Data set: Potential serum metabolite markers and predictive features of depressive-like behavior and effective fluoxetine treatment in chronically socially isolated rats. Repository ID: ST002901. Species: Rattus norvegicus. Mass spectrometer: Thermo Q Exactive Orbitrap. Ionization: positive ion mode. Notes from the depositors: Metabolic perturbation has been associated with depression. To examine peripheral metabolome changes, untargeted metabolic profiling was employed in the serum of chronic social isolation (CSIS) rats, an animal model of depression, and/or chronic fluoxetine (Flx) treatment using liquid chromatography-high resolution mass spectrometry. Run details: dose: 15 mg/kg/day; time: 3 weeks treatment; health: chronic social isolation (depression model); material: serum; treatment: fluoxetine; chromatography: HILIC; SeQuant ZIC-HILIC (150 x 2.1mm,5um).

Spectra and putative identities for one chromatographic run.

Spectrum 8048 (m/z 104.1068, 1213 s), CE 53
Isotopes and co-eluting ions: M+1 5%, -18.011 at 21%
Big peaks: [58.0656 [C3H8N+ dimethyliminium]; 60.0812 [C3H10N+ protonated trimethylamine]; 104.1073 [C5H14NO+ precursor]]
Small peaks: [59.0734]
Annotation: [M]+ of C5H14NO: Choline, C[N+](C)(C)CCO. Class: Organonitrogen compounds. Confidence 0.92.
Chance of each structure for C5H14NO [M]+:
- Choline, C[N+](C)(C)CCO, p=0.92
- something else, p=0.08

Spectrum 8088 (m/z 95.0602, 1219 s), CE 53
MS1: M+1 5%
Big peaks: [54.0344 [C3H4N+ loss of C2H3N]]
Mid-size peaks: [95.0607 [C5H7N2+ precursor]]
Small peaks: [51.0017; 68.0501 [C4H6N+ loss of HCN]]
Annotation: Composition C5H7N2+; not identified further. Confidence 0.99.

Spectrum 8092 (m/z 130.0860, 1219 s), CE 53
Big peaks: [57.0704 [C4H9+ loss of C2H3NO2]; 70.0655 [C4H8N+ loss of C2H4O2]; 71.0131 [C3H3O2+ loss of C3H9N]; 74.0967 [C4H12N+ loss of C2O2]; 84.0812 [C5H10N+ loss of CH2O2]]
Mid-size peaks: [56.0853; 101.8853]
Annotation: Likely formula C6H11NO2 ([M+H]+, ion C6H12NO2+). Confidence 0.91.
Chance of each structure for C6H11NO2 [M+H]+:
- 2-iminohexanoic acid, CCCCC(=N)C(=O)O, p=0.04
- 2-imino-3-methylpentanoic acid, CCC(C)C(=N)C(=O)O, p=0.04
- Pipecolic acid, O=C(O)C1CCCCN1, p=0.03
- something else, p=0.89

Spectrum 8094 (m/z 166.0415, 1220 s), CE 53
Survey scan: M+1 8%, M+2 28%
Big peaks: [89.0389 [C7H5+ loss of C2H4ClN]; 125.0157 [C7H6Cl+ loss of C2H3N]]
Mid-size peaks: [61.0415; 75.9131; 78.0090; 90.0472 [C7H6+•]; 99.0000 [C5H4Cl+ loss of C4H5N]; 103.0546 [C8H7+ loss of CH2ClN]; 120.0810]
Small peaks: [65.0390 [C5H5+]]
Annotation: Composition C9H9ClN+; not identified further. Class: Benzene and substituted derivatives. Confidence 0.99.

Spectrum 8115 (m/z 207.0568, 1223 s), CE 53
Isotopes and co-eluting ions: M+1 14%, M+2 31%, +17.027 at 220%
Big peaks: [84.9601; 125.0158 [C7H6Cl+ loss of C5H6O]]
Mid-size peaks: [56.9654; 84.0640; 89.0387 [C7H5+]; 95.0495 [C6H7O+]; 103.0547 [C8H7+]; 115.0549 [C9H7+ loss of C3H5ClO]; 116.0626; 120.0809; 128.0623 [C10H8+•]; 129.0709 [C10H9+ loss of C2H3ClO]; 165.0100 [C9H6ClO+ loss of C3H6]; 179.0620 [C11H12Cl+ loss of CO]; 207.0579 [C12H12ClO+ precursor]]
Annotation: Composition C12H12ClO+; not identified further. Confidence 0.99.
Chance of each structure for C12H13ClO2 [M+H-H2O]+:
- 2-(2-chlorophenyl)-2-hydroxycyclohexan-1-one, O=C1CCCCC1(O)c1ccccc1Cl, p=0.15
- something else, p=0.85

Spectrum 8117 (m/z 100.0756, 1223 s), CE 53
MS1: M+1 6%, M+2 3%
Big peaks: [58.0292 [C2H4NO+ loss of C3H6]; 59.0325; 60.0449 [C2H6NO+ loss of C3H4]]
Mid-size peaks: [61.0287]
Annotation: Composition C5H10NO+; not identified further. Confidence 1.00.

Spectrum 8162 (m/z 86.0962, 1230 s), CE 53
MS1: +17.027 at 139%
Big peaks: [56.0499 [C3H6N+ loss of C2H6]; 58.0656 [C3H8N+ loss of C2H4]; 71.0731; 86.0968 [C5H12N+ precursor]]
Mid-size peaks: [69.0703 [C5H9+ loss of NH3]]
Annotation: Composition C5H12N+; not identified further. Confidence 1.00.

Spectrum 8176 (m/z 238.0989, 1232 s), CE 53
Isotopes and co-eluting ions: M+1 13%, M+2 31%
Big peaks: [125.0157 [C7H6Cl+ chlorobenzyl]]
Mid-size peaks: [89.0389 [C7H5+]; 115.0545 [C9H7+]; 116.0626; 128.0624 [C10H8+•]; 129.0703 [C10H9+]; 163.0315 [C10H8Cl+ loss of C3H9NO]; 179.0627; 207.0578; 220.0891; 238.1000 [C13H17ClNO+ precursor]]
Small peaks: [67.0546 [C5H7+]; 72.9375; 90.0467; 98.9999 [C5H4Cl+]; 151.0316 [C9H8Cl+ loss of C4H9NO]; 152.0269 [C8H7ClN+ loss of C5H10O]; 153.0703; 154.0786; 165.0104 [C9H6ClO+ loss of C4H11N]]
Annotation: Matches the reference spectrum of Ketamine. Formula C13H16ClNO, ion [M+H]+, structure c1ccc(Cl)c(C2(NC)CCCCC2=O)c1. Belongs to Benzenoids / Benzene and substituted derivatives.

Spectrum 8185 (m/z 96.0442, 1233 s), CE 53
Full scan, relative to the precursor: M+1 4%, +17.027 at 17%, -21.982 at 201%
Big peaks: [79.0420 [C5H5N+•]; 96.0447 [C5H6NO+ precursor]]
Mid-size peaks: [54.0342 [C3H4N+ loss of C2H2O]; 68.0499 [C4H6N+ loss of CO]]
Annotation: Composition C5H6NO+; not identified further. Possibly formed in the source. Confidence 1.00.

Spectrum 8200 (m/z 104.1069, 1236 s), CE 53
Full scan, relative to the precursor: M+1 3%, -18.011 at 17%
Big peaks: [58.0656 [C3H8N+ dimethyliminium]; 60.0812 [C3H10N+ protonated trimethylamine]; 104.1073 [C5H14NO+ precursor]]
Small peaks: [59.0734; 100.9388]
Annotation: [M]+ of C5H14NO: Choline, C[N+](C)(C)CCO. Class: Organonitrogen compounds. Confidence 0.92.
Chance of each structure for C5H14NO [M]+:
- Choline, C[N+](C)(C)CCO, p=0.92
- something else, p=0.08

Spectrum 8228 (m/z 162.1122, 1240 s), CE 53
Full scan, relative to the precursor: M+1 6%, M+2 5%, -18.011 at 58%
Big peaks: [60.0810 [C3H10N+]; 99.0553; 103.0391 [C4H7O3+ loss of C3H9N]; 162.1131 [C7H16NO3+ precursor]]
Annotation: Composition C7H16NO3+; not identified further. Confidence 1.00.

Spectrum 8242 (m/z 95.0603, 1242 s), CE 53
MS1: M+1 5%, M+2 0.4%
Big peaks: [54.0344 [C3H4N+ loss of C2H3N]]
Mid-size peaks: [95.0604 [C5H7N2+ precursor]]
Small peaks: [53.9979; 55.0420]
Annotation: Composition C5H7N2+; not identified further. Confidence 1.00.
